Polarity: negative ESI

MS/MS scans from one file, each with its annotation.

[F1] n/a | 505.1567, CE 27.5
- main peaks: 505.1561 [C21H29O14- (precursor)], 89.0245 [C3H5O3-], 97.0295 [C5H5O2-], 59.0138 [C2H3O2-], 71.0138 [C3H3O2-], 149.0454 [C5H9O5-], 101.0245 [C4H5O3-], 69.0346 [C4H5O-], 193.0506 [C10H9O4-], 131.0350 [C5H7O4-], 99.0088 [C4H3O3-], 123.0455 [C7H7O2-], 73.0295 [C3H5O2-], 149.0607 [C9H9O2-], 191.0559 [C7H11O6-], 137.0611 [C8H9O2-]
- other peaks: 113.0245 [C5H5O3-], 167.0715 [C9H11O3-], 85.0293 [C4H5O2-], 119.0504 [C8H7O-], 74.9908, 107.0503 [C7H7O-], 125.0244 [C6H5O3-], 141.0193 [C6H5O4-], 293.0881 [C11H17O9-], 93.0346 [C6H5O-], 119.0349 [C4H7O4-], 87.0087 [C3H3O3-]
Interpretation: Composition C21H29O14-; not identified further. (p = 1.00)

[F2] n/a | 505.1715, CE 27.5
- main peaks: 505.1717 [C25H29O11- (precursor)], 148.0530 [C9H8O2-•], 163.0765 [C10H11O2-], 121.0296 [C7H5O2-], 179.0350 [C9H7O4-], 107.0503 [C7H7O-], 93.0346 [C6H5O-]
- other peaks: 91.0189, 151.0400 [C8H7O3-], 341.0872, 153.0558 [C8H9O3-], 71.0138 [C3H3O2-], 345.1711 [C20H25O5- loss of C5H4O6], 178.0272, 133.0144 [C4H5O5-], 134.0377, 165.0196 [C8H5O4-], 327.1595, 119.0138, 120.0217, 137.0243 [C7H5O3-], 133.0293 [C8H5O2-]
Interpretation: C25H29O11-; most likely C25H30O11 as [M-H]-. No structure assigned. (p = 0.97).
Ranked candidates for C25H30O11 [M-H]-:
  C=CCc1ccc(OC2OC(COC(=O)c3cc(OC)c(O)c(OC)c3)C(O)C(O)C2O)c(OC)c1 (in silico): 16%
  something else: 84%

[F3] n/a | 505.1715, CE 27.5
- main peaks: 133.0143 [C4H5O5-], 177.0192 [C9H5O4-], 115.0037 [C4H3O4-], 345.1705 [C20H25O5- loss of C5H4O6], 283.1339 [C18H19O3-], 71.0138 [C3H3O2-], 371.1495, 301.1447 [C18H21O4-], 505.1695 [C25H29O11- (precursor)], 59.0138 [C2H3O2-], 89.0245 [C3H5O3-]
- other peaks: 172.0531, 191.0561 [C7H11O6-], 149.0456 [C5H9O5-], 101.0243 [C4H5O3-], 309.1512 [C20H21O3- loss of C5H8O8], 327.1598, 227.0347 [C13H7O4-]
Interpretation: C25H29O11-; most likely C25H30O11 as [M-H]-. No structure assigned. (p = 0.94)

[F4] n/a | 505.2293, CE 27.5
- main peaks: 505.2279 [C23H37O12- (precursor)], 177.0192 [C9H5O4-], 59.0138 [C2H3O2-], 71.0138 [C3H3O2-], 101.0244 [C4H5O3-], 89.0245 [C3H5O3-], 161.0246 [C9H5O3-], 73.0295 [C3H5O2-]
- other peaks: 85.0296 [C4H5O2-], 113.0245 [C5H5O3-], 61.9883, 133.0298 [C8H5O2-], 99.0087 [C4H3O3-], 373.1850, 173.0452 [C7H9O5-], 83.0139 [C4H3O2-], 135.0453 [C8H7O2-], 191.0561 [C7H11O6-], 93.0343 [C6H5O-], 87.0085 [C3H3O3-], 161.0454 [C6H9O5-], 119.0347 [C4H7O4-], 125.0244 [C6H5O3-], 149.0453 [C5H9O5-], 255.0289, 343.1396 [C16H23O8- loss of C7H14O4], 131.0349 [C5H7O4-], 179.0348 [C9H7O4-], 285.0378, 137.0239 [C7H5O3-], 284.0318, 72.9928 [C2HO3-], 111.0086 [C5H3O3-], 163.0396 [C9H7O3-], 211.1332
Interpretation: Composition C23H37O12-; not identified further. (p = 0.98)

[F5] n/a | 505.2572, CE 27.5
- main peaks: 277.2172 [C18H29O2-], 280.2362, 279.2328 [C18H31O2-], 505.2568 [C24H42O9P- (precursor)], 152.9959 [C3H6O5P-], 78.9590 [O3P-]
- other peaks: 278.2202
Interpretation: lysophosphatidylglycerol; LPG 18:3; C24H43O9P; [M-H]-.

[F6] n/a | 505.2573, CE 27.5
- main peaks: 277.2172 [C18H29O2-], 505.2571 [C24H42O9P- (precursor)], 152.9958 [C3H6O5P-], 78.9590 [O3P-]
- other peaks: 278.2209
Interpretation: lysophosphatidylglycerol; LPG 18:3; C24H43O9P; [M-H]-.

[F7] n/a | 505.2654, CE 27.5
- main peaks: 505.2668 [C24H41O11- (precursor)], 71.0138 [C3H3O2-], 373.2231 [C19H33O7- loss of C5H8O4], 101.0245 [C4H5O3-], 59.0138 [C2H3O2-], 73.0295 [C3H5O2-], 85.0295 [C4H5O2-], 89.0245 [C3H5O3-], 113.0245 [C5H5O3-], 161.0456 [C6H9O5-], 99.0088 [C4H3O3-], 83.0138 [C4H3O2-]
- other peaks: 55.0188 [C3H3O-], 125.0245 [C6H5O3-], 95.0139 [C5H3O2-], 159.0301 [C6H7O5-], 161.0254 [C9H5O3-], 97.0295 [C5H5O2-], 149.0456 [C5H9O5-], 131.0350 [C5H7O4-], 143.0350 [C6H7O4-], 57.0345 [C3H5O-], 87.0087 [C3H3O3-], 119.0350 [C4H7O4-], 135.0452 [C8H7O2-]
Interpretation: Composition C24H41O11-; not identified further. (p = 1.00)

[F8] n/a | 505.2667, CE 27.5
- main peaks: 505.2654 [C24H41O11- (precursor)], 71.0138 [C3H3O2-], 59.0138 [C2H3O2-], 101.0244 [C4H5O3-], 373.2230 [C19H33O7- loss of C5H8O4], 89.0244 [C3H5O3-], 85.0295 [C4H5O2-], 113.0245 [C5H5O3-], 131.0350 [C5H7O4-], 73.0294 [C3H5O2-], 161.0455 [C6H9O5-], 149.0456 [C5H9O5-], 83.0139 [C4H3O2-]
- other peaks: 233.0665 [C9H13O7-], 111.0088 [C5H3O3-], 99.0088 [C4H3O3-], 125.0244 [C6H5O3-], 143.0350 [C6H7O4-], 57.0345 [C3H5O-], 97.0295 [C5H5O2-], 55.0188 [C3H3O-], 87.0088 [C3H3O3-], 119.0350 [C4H7O4-], 159.0300 [C6H7O5-]
Interpretation: Composition C24H41O11-; not identified further. (p = 1.00)
